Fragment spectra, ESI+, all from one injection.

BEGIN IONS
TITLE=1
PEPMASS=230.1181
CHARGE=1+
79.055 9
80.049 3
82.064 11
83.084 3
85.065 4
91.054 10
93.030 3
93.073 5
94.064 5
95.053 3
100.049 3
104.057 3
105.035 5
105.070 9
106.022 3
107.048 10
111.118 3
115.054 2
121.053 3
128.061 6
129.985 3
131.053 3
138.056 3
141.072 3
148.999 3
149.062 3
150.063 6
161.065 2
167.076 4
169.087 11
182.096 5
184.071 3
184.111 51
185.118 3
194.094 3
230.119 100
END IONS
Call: Composition C14H16NO2+; not identified further. (p = 0.99). Eluted at 3.9 min.
Assigned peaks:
  79.055: C6H7+
  80.049: C5H6N+
  82.064: C5H8N+
  85.065: C5H9O+
  91.054: C7H7+
  94.064: C6H8N+
  105.070: C8H9+
  115.054: C9H7+
  128.061: C10H8+•
  138.056: C7H8NO2+ (loss of C7H8)
  182.096: C13H12N+ (loss of CH4O2)
  184.111: C13H14N+ (loss of CH2O2)
  230.119: C14H16NO2+ (precursor)

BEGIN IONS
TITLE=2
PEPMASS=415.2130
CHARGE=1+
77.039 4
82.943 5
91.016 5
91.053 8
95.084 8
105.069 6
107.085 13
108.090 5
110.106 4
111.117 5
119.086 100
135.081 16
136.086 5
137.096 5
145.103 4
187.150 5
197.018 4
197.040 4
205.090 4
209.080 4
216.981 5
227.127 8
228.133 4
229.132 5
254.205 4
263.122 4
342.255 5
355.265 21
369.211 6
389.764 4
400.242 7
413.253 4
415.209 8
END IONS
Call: Composition C24H31O6+; not identified further. (p = 0.95). Eluted at 4.5 min.
Assigned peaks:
  77.039: C6H5+
  91.053: C7H7+
  105.069: C8H9+
  107.085: C8H11+
  111.117: C8H15+
  119.086: C9H11+
  135.081: C9H11O+
  137.096: C9H13O+
  227.127: C12H19O4+
  415.209: C24H31O6+ (precursor)

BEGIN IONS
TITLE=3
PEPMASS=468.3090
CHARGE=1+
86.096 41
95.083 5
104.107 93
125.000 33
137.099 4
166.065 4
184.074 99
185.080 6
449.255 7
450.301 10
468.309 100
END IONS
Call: Lipid: LPC 14:0 (C22H46NO7P, [M+H]+). Branching and the place of the chain on the backbone are not determined. Eluted at 4.5 min.
Assigned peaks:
  86.096: C5H12N+
  104.107: C5H14NO+
  125.000: C2H6O4P+
  166.065: C12H8N+
  184.074: C5H15NO4P+
  468.309: C22H47NO7P+ (precursor)

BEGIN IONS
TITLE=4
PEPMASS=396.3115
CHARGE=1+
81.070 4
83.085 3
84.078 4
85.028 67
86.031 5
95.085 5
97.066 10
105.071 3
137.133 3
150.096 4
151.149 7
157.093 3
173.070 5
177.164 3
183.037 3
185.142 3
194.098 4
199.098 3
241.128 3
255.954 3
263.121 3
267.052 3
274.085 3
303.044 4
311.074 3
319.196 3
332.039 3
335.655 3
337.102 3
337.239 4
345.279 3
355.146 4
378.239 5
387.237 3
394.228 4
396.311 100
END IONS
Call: Composition C23H42NO4+; not identified further. Class: Fatty Acyls. (p = 0.92). Eluted at 4.6 min.
Assigned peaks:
  81.070: C6H9+
  83.085: C6H11+
  85.028: C4H5O2+
  95.085: C7H11+
  105.071: C8H9+
  137.133: C10H17+
  151.149: C11H19+
  177.164: C13H21+
  396.311: C23H42NO4+ (precursor)

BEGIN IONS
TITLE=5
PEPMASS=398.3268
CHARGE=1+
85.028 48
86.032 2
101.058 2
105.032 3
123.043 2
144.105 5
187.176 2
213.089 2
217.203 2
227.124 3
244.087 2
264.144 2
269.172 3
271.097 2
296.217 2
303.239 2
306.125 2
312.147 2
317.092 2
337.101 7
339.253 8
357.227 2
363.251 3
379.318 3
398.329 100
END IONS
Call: Composition C23H44NO4+; not identified further. Class: Fatty Acyls. (p = 0.98). Eluted at 4.9 min.
Assigned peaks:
  85.028: C4H5O2+
  123.043: C7H7O2+
  339.253: C20H35O4+ (loss of C3H9N)
  398.329: C23H44NO4+ (precursor)

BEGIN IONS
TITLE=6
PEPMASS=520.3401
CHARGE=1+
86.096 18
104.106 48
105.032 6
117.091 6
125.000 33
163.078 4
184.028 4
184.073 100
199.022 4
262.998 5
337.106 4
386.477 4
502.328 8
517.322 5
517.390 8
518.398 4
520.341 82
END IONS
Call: Level 3: LPC 18:2 | C26H50NO7P | [M+H]+. Eluted at 4.9 min.
Assigned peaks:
  86.096: C5H12N+
  104.106: C5H14NO+
  117.091: C6H13O2+
  125.000: C2H6O4P+
  184.073: C5H15NO4P+
  520.341: C26H51NO7P+ (precursor)

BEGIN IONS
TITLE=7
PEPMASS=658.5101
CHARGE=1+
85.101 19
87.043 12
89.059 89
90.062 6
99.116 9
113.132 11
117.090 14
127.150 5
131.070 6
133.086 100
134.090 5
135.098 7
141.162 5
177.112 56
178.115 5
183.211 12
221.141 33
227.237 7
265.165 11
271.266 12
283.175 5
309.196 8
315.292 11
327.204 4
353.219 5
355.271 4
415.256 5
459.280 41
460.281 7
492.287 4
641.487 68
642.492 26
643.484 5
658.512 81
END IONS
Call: Composition C33H72NO11+; not identified further. Class: Organooxygen compounds. (p = 0.99). Eluted at 6.1 min.
Assigned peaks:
  85.101: C6H13+
  87.043: C4H7O2+
  89.059: C4H9O2+
  113.132: C8H17+
  131.070: C6H11O3+
  133.086: C6H13O3+
  177.112: C8H17O4+
  183.211: C13H27+
  221.141: C13H19NO2+•
  227.237: C15H31O+
  265.165: C12H25O6+
  283.175: C12H27O7+
  315.292: C22H37N+•
  459.280: C20H43O11+
  658.512: C33H72NO11+ (precursor)

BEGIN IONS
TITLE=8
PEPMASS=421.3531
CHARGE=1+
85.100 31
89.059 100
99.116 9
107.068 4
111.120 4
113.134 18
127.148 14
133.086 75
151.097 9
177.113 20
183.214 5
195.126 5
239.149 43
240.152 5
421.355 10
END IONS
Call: Likely formula C23H48O6 ([M+H]+, ion C23H49O6+). Class: Organooxygen compounds. (p = 0.94). Eluted at 6.1 min.
Possible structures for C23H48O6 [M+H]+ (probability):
  2-[2-[2-[2-(2-tridecoxyethoxy)ethoxy]ethoxy]ethoxy]ethanol, CCCCCCCCCCCCCOCCOCCOCCOCCOCCO (0.46)
  CC(C)CC(C)CC(C)CC(C)COCCOCCOCCOCCOCCO (0.04)
  CC(C)CC(C)CCCC(C)CCOCCOCCOCCOCCOCCO (0.03)
  none of these (0.47)
Assigned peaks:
  85.100: C6H13+
  99.116: C7H15+
  127.148: C9H19+
  151.097: C6H15O4+
  239.149: C10H23O6+
  421.355: C23H49O6+ (precursor)

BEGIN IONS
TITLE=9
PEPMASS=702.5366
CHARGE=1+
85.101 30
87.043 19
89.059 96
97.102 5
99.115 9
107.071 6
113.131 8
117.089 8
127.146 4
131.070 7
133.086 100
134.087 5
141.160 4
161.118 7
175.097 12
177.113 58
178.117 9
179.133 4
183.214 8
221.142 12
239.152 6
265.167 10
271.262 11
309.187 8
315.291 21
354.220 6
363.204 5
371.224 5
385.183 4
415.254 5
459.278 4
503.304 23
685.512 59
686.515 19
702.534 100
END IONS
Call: Composition C35H76NO12+; not identified further. Class: Organooxygen compounds. (p = 0.98). Eluted at 6.2 min.
Assigned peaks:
  85.101: C6H13+
  89.059: C4H9O2+
  107.071: C4H11O3+
  131.070: C6H11O3+
  133.086: C6H13O3+
  161.118: C8H17O3+
  175.097: C8H15O4+
  177.113: C8H17O4+
  221.142: C13H19NO2+•
  265.167: C15H23NO3+•
  315.291: C22H37N+•
  415.254: C18H39O10+
  685.512: C35H73O12+ (loss of NH3)
  702.534: C35H76NO12+ (precursor)

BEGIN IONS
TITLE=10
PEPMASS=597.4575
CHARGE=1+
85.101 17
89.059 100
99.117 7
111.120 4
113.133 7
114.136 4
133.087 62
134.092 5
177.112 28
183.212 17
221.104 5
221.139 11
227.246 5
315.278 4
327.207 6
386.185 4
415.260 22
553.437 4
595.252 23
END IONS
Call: Likely formula C31H64O10 ([M+H]+, ion C31H65O10+). Class: Organooxygen compounds. (p = 0.94). Eluted at 6.3 min.
Possible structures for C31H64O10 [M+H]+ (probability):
  CCCCCCCCCCCCCOCCOCCOCCOCCOCCOCCOCCOCCOCCO (0.26)
  CC(C)CCCCCCCCCCOCCOCCOCCOCCOCCOCCOCCOCCOCCO (0.04)
  CCCCCCCCCCC(C)COCCOCCOCCOCCOCCOCCOCCOCCOCCO (0.03)
  none of these (0.67)
Assigned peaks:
  85.101: C6H13+
  89.059: C4H9O2+
  99.117: C7H15+
  113.133: C8H17+
  133.087: C6H13O3+
  177.112: C8H17O4+
  221.139: C10H21O5+

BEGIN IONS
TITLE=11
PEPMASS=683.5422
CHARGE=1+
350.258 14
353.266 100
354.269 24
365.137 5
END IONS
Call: Composition C38H76NaO8+; not identified further. (p = 0.99). Eluted at 6.5 min.
Assigned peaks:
  353.266: C19H38NaO4+

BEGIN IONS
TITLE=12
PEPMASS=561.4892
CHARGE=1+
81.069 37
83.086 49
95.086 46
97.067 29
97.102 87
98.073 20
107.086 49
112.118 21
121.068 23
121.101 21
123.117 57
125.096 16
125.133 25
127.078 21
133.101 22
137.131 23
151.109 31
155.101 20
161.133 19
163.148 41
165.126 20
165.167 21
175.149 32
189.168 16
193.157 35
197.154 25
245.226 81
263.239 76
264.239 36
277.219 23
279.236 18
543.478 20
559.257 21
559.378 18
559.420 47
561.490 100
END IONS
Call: Composition C36H65O4+; not identified further. (p = 0.99). Eluted at 6.8 min.
Assigned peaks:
  81.069: C6H9+
  83.086: C6H11+
  95.086: C7H11+
  97.102: C7H13+
  107.086: C8H11+
  121.101: C9H13+
  123.117: C9H15+
  125.096: C8H13O+
  125.133: C9H17+
  133.101: C10H13+
  161.133: C12H17+
  163.148: C12H19+
  175.149: C13H19+
  197.154: C12H21O2+
  245.226: C18H29+
  543.478: C36H63O3+ (loss of H2O)
  561.490: C36H65O4+ (precursor)

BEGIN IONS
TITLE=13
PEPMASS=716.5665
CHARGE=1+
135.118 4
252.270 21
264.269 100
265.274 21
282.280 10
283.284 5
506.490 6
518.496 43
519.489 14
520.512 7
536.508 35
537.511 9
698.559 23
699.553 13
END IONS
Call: Likely formula C40H77NO9 ([M+H]+, ion C40H78NO9+). Class: Sphingolipids. (p = 0.95). Eluted at 8.6 min.
Assigned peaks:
  135.118: C10H15+
  252.270: C17H34N+
  264.269: C18H34N+
  282.280: C18H36NO+
  698.559: C40H76NO8+ (loss of H2O)

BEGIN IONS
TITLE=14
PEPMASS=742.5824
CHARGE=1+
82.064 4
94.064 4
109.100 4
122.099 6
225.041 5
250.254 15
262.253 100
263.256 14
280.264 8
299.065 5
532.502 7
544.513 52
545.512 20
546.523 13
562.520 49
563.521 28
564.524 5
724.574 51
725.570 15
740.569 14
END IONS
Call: Likely formula C42H79NO9 ([M+H]+, ion C42H80NO9+). Class: Sphingolipids. (p = 0.97). Eluted at 8.8 min.
Assigned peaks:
  109.100: C8H13+
  262.253: C18H32N+
  280.264: C18H34NO+
  546.523: C36H68NO2+
  562.520: C36H68NO3+
  724.574: C42H78NO8+ (loss of H2O)

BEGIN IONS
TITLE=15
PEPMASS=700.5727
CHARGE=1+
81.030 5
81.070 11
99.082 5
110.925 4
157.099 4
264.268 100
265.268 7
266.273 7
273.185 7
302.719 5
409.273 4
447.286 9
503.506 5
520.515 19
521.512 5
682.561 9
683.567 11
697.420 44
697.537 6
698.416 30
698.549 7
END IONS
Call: HexCer 18:1;O2/16:0, C40H77NO8, [M+H]+; hexosylceramide by its class-specific fragments. Double-bond positions are not determined. Eluted at 8.8 min.
Assigned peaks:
  81.070: C6H9+
  264.268: C18H34N+
  273.185: C18H25O2+
  682.561: C40H76NO7+ (loss of H2O)

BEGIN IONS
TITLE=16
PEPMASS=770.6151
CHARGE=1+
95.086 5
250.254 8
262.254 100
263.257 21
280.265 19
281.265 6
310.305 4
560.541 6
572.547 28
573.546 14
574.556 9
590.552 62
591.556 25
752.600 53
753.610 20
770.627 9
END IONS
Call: Lipid HexCer 38:2;O3 (C44H83NO9, [M+H]+); chains and positions are not fixed. (p = 0.97). Eluted at 9.4 min.
Assigned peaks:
  95.086: C7H11+
  250.254: C17H32N+
  262.254: C18H32N+
  280.265: C18H34NO+
  560.541: C37H70NO2+
  573.546: C35H73O5+
  574.556: C38H72NO2+
  590.552: C38H72NO3+
  753.610: C44H83NO8+•

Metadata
Organism: Homo sapiens
Instrument: maXis
Treatment: antibiotic use: Never
Extract: 90% ethanol
Clinical group: rotavirus vaccine non-responder
Material: stool
Cesarean delivery: Yes
Data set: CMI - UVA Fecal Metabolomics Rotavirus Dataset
